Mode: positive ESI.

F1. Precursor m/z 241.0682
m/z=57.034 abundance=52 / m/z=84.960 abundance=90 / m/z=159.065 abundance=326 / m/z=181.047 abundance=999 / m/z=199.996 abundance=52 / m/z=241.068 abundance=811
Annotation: triacetin, CC(=O)OCC(COC(C)=O)OC(C)=O or a close isomer (C9H14O6, [M+Na]+). (p = 0.96). Observed at 0.1 min.
Peak assignments: 57.034 = C3H5O+; 159.065 = C7H11O4+ (loss of C2H3NaO2); 181.047 = C7H10NaO4+ (loss of C2H4O2); 241.068 = C9H14NaO6+ precursor
Structure candidates for C9H14O6 [M+Na]+, most likely first: triacetin, CC(=O)OCC(COC(C)=O)OC(C)=O: 0.47; none of these: 0.53

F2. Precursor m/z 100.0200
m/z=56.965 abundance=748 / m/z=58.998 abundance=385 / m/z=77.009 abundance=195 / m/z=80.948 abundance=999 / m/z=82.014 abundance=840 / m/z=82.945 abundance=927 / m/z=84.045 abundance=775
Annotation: Unknown. Observed at 0.2 min.

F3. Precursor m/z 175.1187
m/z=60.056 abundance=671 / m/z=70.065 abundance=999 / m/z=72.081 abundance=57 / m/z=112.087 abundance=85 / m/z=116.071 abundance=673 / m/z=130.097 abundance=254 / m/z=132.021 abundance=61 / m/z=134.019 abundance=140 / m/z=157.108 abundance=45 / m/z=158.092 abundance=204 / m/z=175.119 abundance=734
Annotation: Arginine, C6H14N4O2, [M+H]+, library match (level 2). SMILES N=C(N)NCCCC(N)C(=O)O. Observed at 0.2 min.
Peak assignments: 70.065 = C4H8N+; 72.081 = C4H10N+; 112.087 = C5H10N3+ (loss of CH5NO2); 116.071 = C5H10NO2+ (*CCCC(N)C(=O)O); 130.097 = C5H12N3O+ (loss of CH3NO); 157.108 = C6H13N4O+ (loss of H2O); 158.092 = C6H12N3O2+ (loss of NH3); 175.119 = C6H15N4O2+ precursor

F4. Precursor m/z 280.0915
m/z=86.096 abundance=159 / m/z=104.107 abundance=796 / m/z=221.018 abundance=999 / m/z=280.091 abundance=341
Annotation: Glycero-3-phosphocholine, C[N+](C)(C)CCOP(=O)([O-])OCC(O)CO; C8H20NO6P, [M+Na]+. No standard was run. (p = 0.98). Observed at 0.3 min.
Peak assignments: 86.096 = C5H12N+; 104.107 = C5H14NO+ choline; 221.018 = C5H11NaO6P+ (*CCOP(=O)([O-])OCC(O)CO); 280.091 = C8H20NNaO6P+ precursor
Structure candidates for C8H20NO6P [M+Na]+, most likely first: Glycero-3-phosphocholine, C[N+](C)(C)CCOP(=O)([O-])OCC(O)CO: 0.98; none of these: 0.02

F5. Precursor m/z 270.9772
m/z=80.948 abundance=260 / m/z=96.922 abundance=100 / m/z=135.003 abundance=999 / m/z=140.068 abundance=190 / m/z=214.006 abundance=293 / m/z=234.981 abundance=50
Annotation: No confident match or formula. Observed at 0.3 min.

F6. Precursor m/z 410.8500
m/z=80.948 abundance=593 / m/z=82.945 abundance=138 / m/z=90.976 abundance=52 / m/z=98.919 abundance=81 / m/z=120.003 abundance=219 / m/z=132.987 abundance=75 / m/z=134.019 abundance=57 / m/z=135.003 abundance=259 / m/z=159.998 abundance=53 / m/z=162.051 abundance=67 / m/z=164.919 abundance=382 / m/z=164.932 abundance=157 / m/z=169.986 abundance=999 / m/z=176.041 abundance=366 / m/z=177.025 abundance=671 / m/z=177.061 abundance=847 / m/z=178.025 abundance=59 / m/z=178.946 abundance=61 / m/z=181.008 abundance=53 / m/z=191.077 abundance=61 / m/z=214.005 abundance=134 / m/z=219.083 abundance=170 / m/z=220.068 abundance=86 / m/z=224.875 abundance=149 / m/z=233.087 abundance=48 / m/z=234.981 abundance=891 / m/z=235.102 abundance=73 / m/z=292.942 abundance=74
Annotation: Unassigned. Observed at 0.3 min.

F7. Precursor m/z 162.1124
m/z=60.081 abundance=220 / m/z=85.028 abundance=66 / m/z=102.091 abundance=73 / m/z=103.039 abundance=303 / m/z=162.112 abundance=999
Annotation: Composition C7H16NO3+; not identified further. (p = 1.00). Observed at 0.3 min.
Peak assignments: 60.081 = C3H10N+; 85.028 = C4H5O2+ (loss of C3H11NO); 102.091 = C5H12NO+ (loss of C2H4O2); 103.039 = C4H7O3+ (loss of C3H9N); 162.112 = C7H16NO3+ precursor

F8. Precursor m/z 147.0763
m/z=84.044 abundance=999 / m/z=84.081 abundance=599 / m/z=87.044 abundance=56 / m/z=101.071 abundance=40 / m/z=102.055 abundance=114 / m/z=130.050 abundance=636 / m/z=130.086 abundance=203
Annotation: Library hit: Glutamine; C5H10N2O3; [M+H]+; NC(=O)CCC(N)C(=O)O. Stereochemistry is not determined. Observed at 0.3 min.
Peak assignments: 84.044 = C4H6NO+ (loss of CH5NO2); 101.071 = C4H9N2O+ (loss of CH2O2); 102.055 = C4H8NO2+ (loss of CH3NO); 130.050 = C5H8NO3+ (loss of NH3)

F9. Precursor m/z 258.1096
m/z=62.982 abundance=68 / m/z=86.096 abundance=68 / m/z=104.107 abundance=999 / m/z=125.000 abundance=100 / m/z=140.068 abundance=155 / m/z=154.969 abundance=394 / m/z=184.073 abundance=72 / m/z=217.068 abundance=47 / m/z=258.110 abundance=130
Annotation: Composition C8H21NO6P+; not identified further. (p = 1.00). Observed at 0.3 min.
Peak assignments: 86.096 = C5H12N+; 104.107 = C5H14NO+; 125.000 = C2H6O4P+; 184.073 = C5H15NO4P+ (loss of C3H6O2); 258.110 = C8H21NO6P+ precursor

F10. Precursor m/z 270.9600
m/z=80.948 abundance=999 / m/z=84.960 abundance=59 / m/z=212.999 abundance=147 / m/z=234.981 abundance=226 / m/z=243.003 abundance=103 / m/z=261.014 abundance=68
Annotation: No confident match or formula. Observed at 0.3 min.

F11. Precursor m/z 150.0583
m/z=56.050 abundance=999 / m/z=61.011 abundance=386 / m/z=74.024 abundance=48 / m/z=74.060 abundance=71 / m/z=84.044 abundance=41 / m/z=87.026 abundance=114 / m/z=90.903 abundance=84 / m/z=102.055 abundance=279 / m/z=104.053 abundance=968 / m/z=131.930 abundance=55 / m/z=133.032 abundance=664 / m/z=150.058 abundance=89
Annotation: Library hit: Methionine; C5H11NO2S; [M+H]+; CSCCC(N)C(=O)O. A positional isomer or stereoisomer could give the same spectrum. Observed at 0.3 min.
Peak assignments: 56.050 = C3H6N+ (loss of C2H6O2S); 61.011 = C2H5S+ (loss of C3H7NO2); 74.024 = C2H4NO2+ (loss of C3H8S); 74.060 = C3H8NO+ (loss of C2H4OS); 84.044 = C4H6NO+ (loss of CH6OS); 87.026 = C4H7S+ (loss of CH5NO2); 102.055 = C4H8NO2+ (loss of CH4S); 104.053 = C4H10NS+ (loss of CH2O2); 133.032 = C5H9O2S+ (loss of NH3); 150.058 = C5H12NO2S+ precursor

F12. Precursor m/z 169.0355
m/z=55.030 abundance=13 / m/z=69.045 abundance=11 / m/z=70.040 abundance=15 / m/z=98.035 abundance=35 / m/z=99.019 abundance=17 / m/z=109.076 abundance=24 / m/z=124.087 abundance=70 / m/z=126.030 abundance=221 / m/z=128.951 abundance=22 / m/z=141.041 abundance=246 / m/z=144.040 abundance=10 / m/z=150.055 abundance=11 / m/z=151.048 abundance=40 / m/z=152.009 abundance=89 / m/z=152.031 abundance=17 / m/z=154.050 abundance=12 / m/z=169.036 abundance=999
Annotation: Formula C5H4N4O3, ion [M+H]+. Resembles Uric acid (c1(=O)[nH]c(=O)c2[nH]c(=O)[nH]c2[nH]1) but not peak for peak; possibly an isomer. Observed at 0.3 min.
Peak assignments: 98.035 = C3H4N3O+ (loss of C2HNO2); 99.019 = C3H3N2O2+ (loss of C2H2N2O); 126.030 = C4H4N3O2+ (loss of HNCO); 141.041 = C4H5N4O2+ (loss of CO); 169.036 = C5H5N4O3+ precursor

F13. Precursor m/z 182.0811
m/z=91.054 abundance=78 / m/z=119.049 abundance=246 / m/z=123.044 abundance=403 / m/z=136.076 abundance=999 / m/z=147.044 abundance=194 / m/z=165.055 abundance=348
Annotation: [M+H]+ of Tyrosine (C9H11NO3); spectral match. NC(Cc1ccc(O)cc1)C(=O)O Regioisomers cannot be ruled out by MS2. Observed at 0.3 min.
Peak assignments: 91.054 = C7H7+ (loss of C2H5NO3); 119.049 = C8H7O+ (loss of CH5NO2); 123.044 = C7H7O2+ (loss of C2H5NO); 136.076 = C8H10NO+ (loss of CH2O2); 147.044 = C9H7O2+ (loss of H2O + NH3); 165.055 = C9H9O3+ (loss of NH3)

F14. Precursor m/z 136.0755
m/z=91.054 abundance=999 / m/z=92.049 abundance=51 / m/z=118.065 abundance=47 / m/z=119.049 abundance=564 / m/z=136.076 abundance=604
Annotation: Composition C8H10NO+; not identified further. Possibly formed in the source. (p = 1.00). Observed at 0.4 min.
Peak assignments: 91.054 = C7H7+ (loss of CH3NO); 92.049 = C6H6N+ (loss of C2H4O); 118.065 = C8H8N+ (loss of H2O); 119.049 = C8H7O+ (loss of NH3); 136.076 = C8H10NO+ precursor

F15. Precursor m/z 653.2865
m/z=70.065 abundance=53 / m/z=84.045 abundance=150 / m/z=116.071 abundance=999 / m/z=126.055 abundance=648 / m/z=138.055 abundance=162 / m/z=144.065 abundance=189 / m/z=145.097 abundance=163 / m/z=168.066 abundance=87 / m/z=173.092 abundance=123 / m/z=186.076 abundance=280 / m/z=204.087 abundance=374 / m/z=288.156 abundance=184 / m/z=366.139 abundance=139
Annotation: C26H45N4O15+; most likely C26H44N4O15 as [M+H]+. No structure assigned. Class: Polypeptides. (p = 0.97). Observed at 0.4 min.
Peak assignments: 70.065 = C4H8N+; 84.045 = C4H6NO+; 116.071 = C5H10NO2+; 126.055 = C6H8NO2+; 138.055 = C7H8NO2+; 144.065 = C6H10NO3+; 145.097 = C6H13N2O2+; 168.066 = C8H10NO3+; 173.092 = C7H13N2O3+; 186.076 = C8H12NO4+; 204.087 = C8H14NO5+; 288.156 = C12H22N3O5+; 366.139 = C14H24NO10+
Structure candidates for C26H44N4O15 [M+H]+, most likely first: CC(=O)NC1C(OC(C)C(N)C(=O)NC(C)C(=O)N2CCCC2C(=O)O)OC(CO)C(O)C1OC1OC(CO)C(O)C(O)C1O (in silico): 0.18; none of these: 0.82

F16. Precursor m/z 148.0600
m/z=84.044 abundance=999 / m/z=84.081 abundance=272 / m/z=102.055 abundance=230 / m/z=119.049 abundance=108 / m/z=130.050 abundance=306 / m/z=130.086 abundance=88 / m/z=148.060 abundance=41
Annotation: glutamic acid, NC(CCC(=O)O)C(=O)O; C5H9NO4, [M+H]+. No standard was run. (p = 0.91). Observed at 0.4 min.
Peak assignments: 84.044 = C4H6NO+ (loss of CH2O2 + H2O); 102.055 = C4H8NO2+ (loss of CH2O2); 130.050 = C5H8NO3+ (loss of H2O); 148.060 = C5H10NO4+ precursor
Structure candidates for C5H9NO4 [M+H]+, most likely first: glutamic acid, NC(CCC(=O)O)C(=O)O: 0.91; none of these: 0.09

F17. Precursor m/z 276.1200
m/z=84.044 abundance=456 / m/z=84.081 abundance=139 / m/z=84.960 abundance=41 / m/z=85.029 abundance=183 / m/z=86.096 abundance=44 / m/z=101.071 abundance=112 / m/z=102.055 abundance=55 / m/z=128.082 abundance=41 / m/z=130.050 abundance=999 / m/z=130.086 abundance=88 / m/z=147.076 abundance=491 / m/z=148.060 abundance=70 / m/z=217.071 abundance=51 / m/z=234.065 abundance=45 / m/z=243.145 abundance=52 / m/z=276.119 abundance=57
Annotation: Composition C10H18N3O6+; not identified further. (p = 1.00). Observed at 0.4 min.
Peak assignments: 84.044 = C4H6NO+; 84.081 = C5H10N+; 85.029 = C4H5O2+; 86.096 = C5H12N+; 101.071 = C4H9N2O+; 102.055 = C4H8NO2+; 128.082 = C5H10N3O+; 130.050 = C5H8NO3+; 130.086 = C6H12NO2+; 147.076 = C5H11N2O3+; 148.060 = C5H10NO4+; 217.071 = C9H13O6+ (loss of CH5N3); 276.119 = C10H18N3O6+ precursor

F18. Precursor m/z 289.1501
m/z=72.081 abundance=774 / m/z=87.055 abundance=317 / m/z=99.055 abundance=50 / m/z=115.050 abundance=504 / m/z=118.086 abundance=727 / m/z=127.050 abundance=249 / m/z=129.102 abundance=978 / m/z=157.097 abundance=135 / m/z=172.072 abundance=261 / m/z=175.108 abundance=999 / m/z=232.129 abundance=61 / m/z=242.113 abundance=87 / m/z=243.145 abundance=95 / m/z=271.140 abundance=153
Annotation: Composition C11H21N4O5+; not identified further. (p = 1.00). Observed at 0.4 min.
Peak assignments: 72.081 = C4H10N+; 87.055 = C3H7N2O+; 99.055 = C4H7N2O+; 115.050 = C4H7N2O2+; 118.086 = C5H12NO2+; 127.050 = C5H7N2O2+; 129.102 = C6H13N2O+; 157.097 = C7H13N2O2+; 172.072 = C6H10N3O3+; 175.108 = C7H15N2O3+; 232.129 = C9H18N3O4+ (loss of C2H3NO); 242.113 = C10H16N3O4+ (loss of CH5NO); 243.145 = C10H19N4O3+ (loss of CH2O2); 271.140 = C11H19N4O4+ (loss of H2O)

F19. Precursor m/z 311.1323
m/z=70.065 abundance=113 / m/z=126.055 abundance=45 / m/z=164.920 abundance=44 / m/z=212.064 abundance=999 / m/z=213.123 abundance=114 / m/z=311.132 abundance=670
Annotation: C11H20N4NaO5+; most likely C11H20N4O5 as [M+Na]+. No structure assigned. (p = 0.97). Observed at 0.4 min.
Peak assignments: 70.065 = C4H8N+; 126.055 = C6H8NO2+; 212.064 = C6H11N3NaO4+ (loss of C5H9NO); 213.123 = C10H17N2O3+ (loss of CH3N2NaO2); 311.132 = C11H20N4NaO5+ precursor

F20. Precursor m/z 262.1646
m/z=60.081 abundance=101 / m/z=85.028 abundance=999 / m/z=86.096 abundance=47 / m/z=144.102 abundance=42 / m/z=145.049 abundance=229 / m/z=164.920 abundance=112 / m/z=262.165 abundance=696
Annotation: Level 3: CAR 5:0;O | C12H23NO5 | [M+H]+. Only the carbons, unsaturation and extra oxygens of the chain are known. Observed at 0.4 min.
Peak assignments: 60.081 = C3H10N+; 85.028 = C4H5O2+; 86.096 = C5H12N+; 144.102 = C7H14NO2+; 145.049 = C6H9O4+; 262.165 = C12H24NO5+ precursor

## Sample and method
Organism: Mus musculus
Acquired on: Q Exactive
Preparation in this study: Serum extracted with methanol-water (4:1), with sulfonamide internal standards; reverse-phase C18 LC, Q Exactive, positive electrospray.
Sample metadata: extract: methanol-water (4:1); health: healthy; treatment: control (no sleep deprivation); method: C18 reverse phase, positive mode, Q Exactive; strain: C57BL/6N; material: serum
Project: ONR Primary - plasma
